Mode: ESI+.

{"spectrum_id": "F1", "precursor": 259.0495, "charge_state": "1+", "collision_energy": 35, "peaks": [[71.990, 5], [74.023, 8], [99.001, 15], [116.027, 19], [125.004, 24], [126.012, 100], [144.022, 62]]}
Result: C8H11N4O4S+; most likely C8H10N4O4S as [M+H]+. No structure assigned. Confidence 0.95. RT = 6.5 min.
Annotated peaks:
  144.022 C4H6N3OS+
  126.012 C4H4N3S+
  125.004 C4H3N3S+•
  116.027 C3H6N3S+
  99.001 C3H3N2S+
  74.023 C2H4NO2+
  71.990 C2H2NS+
Ranked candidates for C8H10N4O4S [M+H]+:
  CON=C(C(=O)NCC(=O)O)c1csc(N)n1 (in silico), p=20%
  Nc1nc(C(C=O)=NOCC(N)C(=O)O)cs1, p=4%
  something else, p=76%

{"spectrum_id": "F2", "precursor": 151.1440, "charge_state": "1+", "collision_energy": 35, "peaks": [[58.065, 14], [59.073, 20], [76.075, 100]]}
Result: The ion is C6H19N2O2+. Class: Organonitrogen compounds. Confidence 1.00. RT = 7.2 min.
Annotated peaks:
  76.075 C3H10NO+ (loss of C3H9NO)
  58.065 C3H8N+ (loss of C3H11NO2)

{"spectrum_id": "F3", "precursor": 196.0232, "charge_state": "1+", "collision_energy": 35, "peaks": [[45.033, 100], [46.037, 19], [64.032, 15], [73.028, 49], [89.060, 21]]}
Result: C4H7KN5O2+; most likely C4H7N5O2 as [M+K]+. No structure assigned. Another ion of the same compound would help confirm this. Confidence 0.92. RT = 7.2 min

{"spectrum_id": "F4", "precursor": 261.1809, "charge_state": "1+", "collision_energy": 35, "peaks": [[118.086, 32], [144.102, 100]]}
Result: Best ion formula, uncertain: C12H25N2O4+. Confidence 0.52. RT = 6.6 min.
Annotated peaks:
  144.102 C7H14NO2+
  118.086 C5H12NO2+

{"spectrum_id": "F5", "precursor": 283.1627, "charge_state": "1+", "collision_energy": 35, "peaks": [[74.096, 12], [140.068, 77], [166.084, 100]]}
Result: The ion is C12H24N2NaO4+. Another ion of the same compound would help confirm this. Confidence 0.94. RT = 6.6 min.
Annotated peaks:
  166.084 C7H13NNaO2+
  140.068 C5H11NNaO2+
  74.096 C4H12N+

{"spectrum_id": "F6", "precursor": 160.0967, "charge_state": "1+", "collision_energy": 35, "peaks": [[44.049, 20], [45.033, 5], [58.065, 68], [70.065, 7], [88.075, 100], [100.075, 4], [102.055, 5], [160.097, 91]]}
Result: Level 3: C7H13NO3 | [M+H]+ | Betonicine or isomer | C[N+]1(C)CC(O)CC1C(=O)[O-]. Class: Organic acids and derivatives > Carboxylic acids and derivatives. RT = 7.0 min.
Annotated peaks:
  160.097 precursor
  88.075 C4H10NO+ (loss of C3H4O2)
  58.065 C3H8N+
  45.033 C2H5O+

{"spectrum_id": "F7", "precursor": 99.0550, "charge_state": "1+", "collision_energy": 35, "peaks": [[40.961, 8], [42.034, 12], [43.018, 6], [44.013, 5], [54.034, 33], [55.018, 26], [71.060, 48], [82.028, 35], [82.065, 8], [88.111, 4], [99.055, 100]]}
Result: The ion is C4H7N2O+. Confidence 1.00. RT = 7.1 min.
Annotated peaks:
  99.055 precursor
  82.028 C4H4NO+ (loss of NH3)
  71.060 C3H7N2+ (loss of CO)
  55.018 C3H3O+ (loss of CH4N2)
  54.034 C3H4N+ (loss of CH3NO)
  44.013 CH2NO+ (loss of C3H5N)
  43.018 C2H3O+ (loss of C2H4N2)
  42.034 C2H4N+ (loss of C2H3NO)

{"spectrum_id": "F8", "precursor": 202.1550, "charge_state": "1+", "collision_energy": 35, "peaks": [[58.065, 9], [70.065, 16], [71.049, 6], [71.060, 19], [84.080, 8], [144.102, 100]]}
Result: C9H20N3O2+; most likely C9H19N3O2 as [M+H]+. No structure assigned. Confidence 0.82. RT = 6.5 min.
Annotated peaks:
  144.102 C7H14NO2+ (loss of C2H6N2)
  84.080 C5H10N+
  71.060 C3H7N2+
  71.049 C4H7O+
  70.065 C4H8N+
  58.065 C3H8N+

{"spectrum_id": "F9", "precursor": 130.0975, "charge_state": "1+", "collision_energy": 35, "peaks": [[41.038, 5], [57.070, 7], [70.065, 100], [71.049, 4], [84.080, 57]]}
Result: The ion is C5H12N3O+. Confidence 1.00. RT = 6.8 min.
Annotated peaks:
  71.049 C4H7O+ (loss of CH5N3)
  70.065 C4H8N+ (loss of CH4N2O)
  57.070 C4H9+ (loss of CH3N3O)
  41.038 C3H5+ (loss of C2H7N3O)
Ranked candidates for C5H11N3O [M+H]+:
  4-guanidinobutanal, N=C(N)NCCCC=O, p=9%
  2-hydroxypyrrolidine-1-carboximidamide, N=C(N)N1CCCC1O, p=4%
  something else, p=87%

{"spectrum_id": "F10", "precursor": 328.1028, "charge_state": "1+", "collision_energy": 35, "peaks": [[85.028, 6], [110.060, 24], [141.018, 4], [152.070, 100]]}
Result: C14H17NO8, seen as [M+H]+. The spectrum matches Acetaminophen glucuronide, CC(=O)Nc1ccc(OC2OC(C(=O)O)C(O)C(O)C2O)cc1 (MSI level 2). Isomers are not excluded. Class: Organooxygen compounds. RT = 7.4 min.
Annotated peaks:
  152.070 C8H10NO2+
  141.018 C6H5O4+
  110.060 C6H8NO+
  85.028 C4H5O2+

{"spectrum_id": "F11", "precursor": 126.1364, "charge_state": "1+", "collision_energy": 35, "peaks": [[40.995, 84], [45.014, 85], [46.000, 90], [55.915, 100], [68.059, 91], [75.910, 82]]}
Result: No confident match or formula. RT = 7.2 min

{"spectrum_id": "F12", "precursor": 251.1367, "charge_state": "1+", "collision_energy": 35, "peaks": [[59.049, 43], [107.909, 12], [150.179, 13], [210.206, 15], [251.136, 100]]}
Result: The ion is C11H20N2NaO3+. Class: Carboxylic acids and derivatives. Another ion of the same compound would help confirm this. Confidence 0.97. RT = 7.5 min.
Annotated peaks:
  251.136 precursor
  59.049 C3H7O+

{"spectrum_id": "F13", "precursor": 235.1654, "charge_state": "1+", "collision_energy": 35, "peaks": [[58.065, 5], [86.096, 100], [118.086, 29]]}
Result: The ion is C10H23N2O4+. Class: Carboxylic acids and derivatives. Confidence 0.99. RT = 6.6 min.
Annotated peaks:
  118.086 C5H12NO2+
  86.096 C5H12N+
  58.065 C3H8N+
Ranked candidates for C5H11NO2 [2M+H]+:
  VALINE, CC(C)C(N)C(=O)O, p=7%
  Norvaline, CCCC(N)C(=O)O, p=4%
  something else, p=89%

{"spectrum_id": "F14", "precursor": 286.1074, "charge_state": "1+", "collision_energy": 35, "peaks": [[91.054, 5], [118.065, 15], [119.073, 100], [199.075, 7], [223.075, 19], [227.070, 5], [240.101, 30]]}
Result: C16H16NO4+; most likely C16H15NO4 as [M+H]+. No structure assigned. Confidence 0.82. RT = 6.7 min.
Annotated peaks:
  240.101 C15H14NO2+ (loss of CH2O2)
  227.070 C14H11O3+ (loss of C2H5NO)
  223.075 C15H11O2+ (loss of CH5NO2)
  199.075 C13H11O2+ (loss of C3H5NO2)
  119.073 C8H9N+•
  118.065 C8H8N+
  91.054 C7H7+
Ranked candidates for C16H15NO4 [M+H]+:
  NC(Cc1ccc(Oc2ccc(C=O)cc2)cc1)C(=O)O (in silico), p=18%
  something else, p=82%

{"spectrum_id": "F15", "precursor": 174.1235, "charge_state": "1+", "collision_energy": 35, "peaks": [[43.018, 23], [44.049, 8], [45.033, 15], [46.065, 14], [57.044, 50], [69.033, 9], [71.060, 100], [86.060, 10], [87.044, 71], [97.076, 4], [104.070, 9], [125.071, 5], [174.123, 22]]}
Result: C7H16N3O2+; most likely C7H15N3O2 as [M+H]+. No structure assigned. Class: Carboxylic acids and derivatives. Confidence 0.94. RT = 7.2 min.
Annotated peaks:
  174.123 precursor
  125.071 C6H9N2O+ (loss of CH7NO)
  104.070 C4H10NO2+ (loss of C3H6N2)
  97.076 C5H9N2+ (loss of C2H7NO2)
  87.044 C4H7O2+ (loss of C3H9N3)
  86.060 C4H8NO+ (loss of C3H8N2O)
  71.060 C3H7N2+
  69.033 C4H5O+
  57.044 C2H5N2+
  46.065 C2H8N+
  45.033 C2H5O+
  44.049 C2H6N+
  43.018 C2H3O+
Ranked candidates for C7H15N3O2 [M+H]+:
  CN=C(NC)NCCCC(=O)O (in silico), p=21%
  something else, p=79%

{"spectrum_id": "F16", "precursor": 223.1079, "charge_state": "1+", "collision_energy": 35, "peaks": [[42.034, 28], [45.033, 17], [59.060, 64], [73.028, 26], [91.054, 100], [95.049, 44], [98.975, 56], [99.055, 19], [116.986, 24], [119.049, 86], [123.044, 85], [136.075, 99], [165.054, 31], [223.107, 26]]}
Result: C11H15N2O3+; most likely C11H14N2O3 as [M+H]+. No structure assigned. Class: Carboxylic acids and derivatives. Confidence 1.00. RT = 6.7 min.
Annotated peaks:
  223.107 precursor
  165.054 C9H9O3+ (loss of C2H6N2)
  136.075 C8H10NO+ (loss of C3H5NO2)
  123.044 C7H7O2+
  119.049 C8H7O+
  99.055 C4H7N2O+
  95.049 C6H7O+
  91.054 C7H7+
  73.028 C3H5O2+
  59.060 C2H7N2+
  45.033 C2H5O+
  42.034 C2H4N+
Ranked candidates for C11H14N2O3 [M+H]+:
  CC(N)=NC(Cc1ccc(O)cc1)C(=O)O (in silico), p=18%
  something else, p=82%

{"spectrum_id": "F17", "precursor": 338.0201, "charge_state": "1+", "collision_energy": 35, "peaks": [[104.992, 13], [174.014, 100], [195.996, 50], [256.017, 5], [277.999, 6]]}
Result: Unknown. RT = 7.4 min

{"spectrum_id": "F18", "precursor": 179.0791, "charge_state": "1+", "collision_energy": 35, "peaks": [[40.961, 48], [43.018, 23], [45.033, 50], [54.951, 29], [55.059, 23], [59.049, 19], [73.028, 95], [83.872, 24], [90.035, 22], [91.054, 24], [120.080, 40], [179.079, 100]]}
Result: The ion is C7H12N2NaO2+. Another ion of the same compound would help confirm this. Confidence 0.93. RT = 7.0 min.
Annotated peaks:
  179.079 precursor
  91.054 C7H7+ (loss of H5N2NaO2)
  73.028 C3H5O2+
  59.049 C3H7O+
  45.033 C2H5O+
  43.018 C2H3O+

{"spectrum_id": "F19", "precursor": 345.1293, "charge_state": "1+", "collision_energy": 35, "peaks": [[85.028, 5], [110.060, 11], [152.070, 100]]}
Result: Acetaminophen glucuronide, CC(=O)Nc1ccc(OC2OC(C(=O)O)C(O)C(O)C2O)cc1 or a close isomer (C14H17NO8, [M+NH4]+). Class: Organooxygen compounds. Confidence 0.99. RT = 7.4 min.
Annotated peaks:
  152.070 C8H10NO2+
  110.060 C6H8NO+
  85.028 C4H5O2+
Ranked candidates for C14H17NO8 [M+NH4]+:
  Acetaminophen glucuronide, CC(=O)Nc1ccc(OC2OC(C(=O)O)C(O)C(O)C2O)cc1, p=48%
  something else, p=52%

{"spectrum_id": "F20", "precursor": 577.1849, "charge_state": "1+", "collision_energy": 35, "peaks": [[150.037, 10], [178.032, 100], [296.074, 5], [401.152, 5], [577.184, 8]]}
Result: C27H33N2O10S+; most likely C27H32N2O10S as [M+H]+. No structure assigned. Confidence 0.98. RT = 6.8 min.
Annotated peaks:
  577.184 precursor
  401.152 C21H25N2O4S+
  296.074 C17H14NO2S+
  178.032 C9H8NOS+
  150.037 C8H8NS+
Ranked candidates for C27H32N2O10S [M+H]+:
  CC(=O)OC1C(=O)N(CCN(C)C)c2ccccc2SC1c1ccc(OC2OC(C(=O)O)C(O)C(O)C2O)cc1 (in silico), p=21%
  something else, p=79%

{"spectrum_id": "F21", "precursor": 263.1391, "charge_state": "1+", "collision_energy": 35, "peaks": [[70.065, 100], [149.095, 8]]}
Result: Best ion formula, uncertain: C14H19N2O3+. Confidence 0.76. RT = 6.7 min.
Annotated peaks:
  149.095 C10H13O+
  70.065 C4H8N+

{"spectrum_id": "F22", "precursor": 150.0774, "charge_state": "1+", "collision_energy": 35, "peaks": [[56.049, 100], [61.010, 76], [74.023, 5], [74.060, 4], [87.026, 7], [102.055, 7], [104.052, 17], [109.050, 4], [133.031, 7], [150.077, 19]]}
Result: The ion is C6H8N5+. Possibly formed in the source. Confidence 0.95. RT = 7.0 min.
Annotated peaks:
  150.077 precursor
  109.050 C4H5N4+ (loss of C2H3N)
  56.049 C3H6N+ (loss of C3H2N4)

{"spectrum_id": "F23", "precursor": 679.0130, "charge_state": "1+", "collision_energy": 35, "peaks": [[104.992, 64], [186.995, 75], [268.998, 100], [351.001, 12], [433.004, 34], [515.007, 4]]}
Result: Unknown. RT = 7.4 min

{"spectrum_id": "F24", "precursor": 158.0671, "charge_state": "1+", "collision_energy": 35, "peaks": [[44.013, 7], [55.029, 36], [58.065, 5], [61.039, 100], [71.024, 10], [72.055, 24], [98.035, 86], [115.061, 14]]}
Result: C4H8N5O2+; most likely C4H7N5O2 as [M+H]+. No structure assigned. Confidence 0.99. RT = 7.2 min.
Annotated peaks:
  98.035 C3H4N3O+ (loss of CH4N2O)
  71.024 C2H3N2O+ (loss of C2H5N3O)
  55.029 C2H3N2+
  44.013 CH2NO+
Ranked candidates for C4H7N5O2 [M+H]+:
  NC(=O)NC1N=CNC(=O)N1 (in silico), p=10%
  NC(=O)NC1NC(=O)N=C1N (in silico), p=4%
  O=C1NNC2NC(=O)NC2N1 (in silico), p=3%
  something else, p=83%

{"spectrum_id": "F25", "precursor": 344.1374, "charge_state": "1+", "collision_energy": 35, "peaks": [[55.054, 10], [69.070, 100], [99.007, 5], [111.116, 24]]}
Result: Level 4: C12H26NO8S+. RT = 7.0 min.
Annotated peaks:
  111.116 C8H15+
  99.007 C4H3O3+
  69.070 C5H9+
  55.054 C4H7+

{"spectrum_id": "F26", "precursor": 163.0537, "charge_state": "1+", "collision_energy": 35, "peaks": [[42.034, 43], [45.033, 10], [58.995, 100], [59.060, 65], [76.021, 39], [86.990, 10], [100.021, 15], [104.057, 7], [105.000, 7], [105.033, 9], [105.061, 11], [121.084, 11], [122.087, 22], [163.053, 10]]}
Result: C5H11N2O2S+; most likely C5H10N2O2S as [M+H]+. No structure assigned. Class: Carboxylic acids and derivatives. Confidence 0.99. RT = 6.5 min.
Annotated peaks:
  163.053 precursor
  105.000 C3H5O2S+ (loss of C2H6N2)
  100.021 C4H6NS+ (loss of CH5NO2)
  86.990 C3H3OS+ (loss of C2H8N2O)
  76.021 C2H6NS+ (loss of C3H5NO2)
  59.060 C2H7N2+
  58.995 C2H3S+
  45.033 C2H5O+
  42.034 C2H4N+
Ranked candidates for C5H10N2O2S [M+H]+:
  CC(N)=NC(CS)C(=O)O (in silico), p=21%
  something else, p=79%

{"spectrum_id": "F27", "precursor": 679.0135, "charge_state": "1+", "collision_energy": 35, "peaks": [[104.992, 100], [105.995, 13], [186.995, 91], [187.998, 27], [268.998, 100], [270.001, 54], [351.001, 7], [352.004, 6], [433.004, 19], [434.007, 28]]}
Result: Unassigned. RT = 7.3 min

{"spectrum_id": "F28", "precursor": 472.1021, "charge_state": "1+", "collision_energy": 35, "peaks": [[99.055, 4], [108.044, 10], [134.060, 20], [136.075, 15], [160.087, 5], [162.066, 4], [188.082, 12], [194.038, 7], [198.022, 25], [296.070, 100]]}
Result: C18H22N3O10S+; most likely C18H21N3O10S as [M+H]+. No structure assigned. Confidence 0.92. RT = 6.7 min.
Annotated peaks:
  198.022 C8H8NO3S+
  194.038 C8H8N3OS+
  188.082 C10H10N3O+
  162.066 C8H8N3O+
  160.087 C9H10N3+
  136.075 C8H10NO+
  134.060 C8H8NO+
  108.044 C6H6NO+
  99.055 C4H7N2O+
Ranked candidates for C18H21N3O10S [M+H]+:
  CC(=O)Nc1ccc(S(=O)(=O)N(c2cc(C)on2)C2OC(C(=O)O)C(O)C(O)C2O)cc1 (in silico), p=18%
  CC(=O)Nc1ccc(S(=O)(=O)Nc2cc(CC3OC(C(=O)O)C(O)C(O)C3O)on2)cc1 (in silico), p=3%
  something else, p=79%

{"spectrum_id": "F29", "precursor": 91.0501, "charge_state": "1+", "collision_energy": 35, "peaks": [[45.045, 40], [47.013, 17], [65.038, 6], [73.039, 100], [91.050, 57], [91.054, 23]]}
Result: C2H7N2O2+; most likely C2H6N2O2 as [M+H]+. No structure assigned. Confidence 0.95. RT = 7.2 min.
Annotated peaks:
  91.050 precursor
  73.039 C2H5N2O+ (loss of H2O)
  47.013 CH3O2+ (loss of CH4N2)
Ranked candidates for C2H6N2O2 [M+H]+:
  2-hydrazinylacetic acid, NNCC(=O)O, p=10%
  2,2-dihydroxyethanimidamide, N=C(N)C(O)O, p=4%
  something else, p=86%

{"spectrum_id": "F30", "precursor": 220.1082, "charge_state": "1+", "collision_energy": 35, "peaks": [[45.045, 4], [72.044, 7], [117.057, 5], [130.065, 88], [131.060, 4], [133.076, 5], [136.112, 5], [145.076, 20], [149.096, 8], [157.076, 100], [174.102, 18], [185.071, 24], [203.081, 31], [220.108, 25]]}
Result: C11H14N3O2+; most likely C11H13N3O2 as [M+H]+. No structure assigned. Confidence 0.96. RT = 6.8 min.
Annotated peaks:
  220.108 precursor
  203.081 C11H11N2O2+ (loss of NH3)
  185.071 C11H9N2O+ (loss of H2O + NH3)
  174.102 C10H12N3+ (loss of CH2O2)
  157.076 C10H9N2+ (loss of CH5NO2)
  149.096 C10H13O+ (loss of CHN3O)
  145.076 C9H9N2+ (loss of C2H5NO2)
  136.112 C9H14N+ (loss of C2N2O2)
  133.076 C8H9N2+ (loss of C3H5NO2)
  131.060 C8H7N2+ (loss of C3H7NO2)
  130.065 C9H8N+ (loss of C2H6N2O2)
  72.044 C3H6NO+

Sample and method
Organism: Homo sapiens
Mass spectrometer: Thermo Orbitrap Fusion Lumos Tribrid
Study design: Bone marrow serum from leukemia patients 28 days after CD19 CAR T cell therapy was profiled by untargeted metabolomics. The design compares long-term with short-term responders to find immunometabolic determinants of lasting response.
Time: day 28 after CAR T infusion
Clinical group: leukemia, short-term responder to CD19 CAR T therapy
Method: HILIC positive
Treatment: CD19 CAR T cell therapy
Material: bone marrow serum
Project: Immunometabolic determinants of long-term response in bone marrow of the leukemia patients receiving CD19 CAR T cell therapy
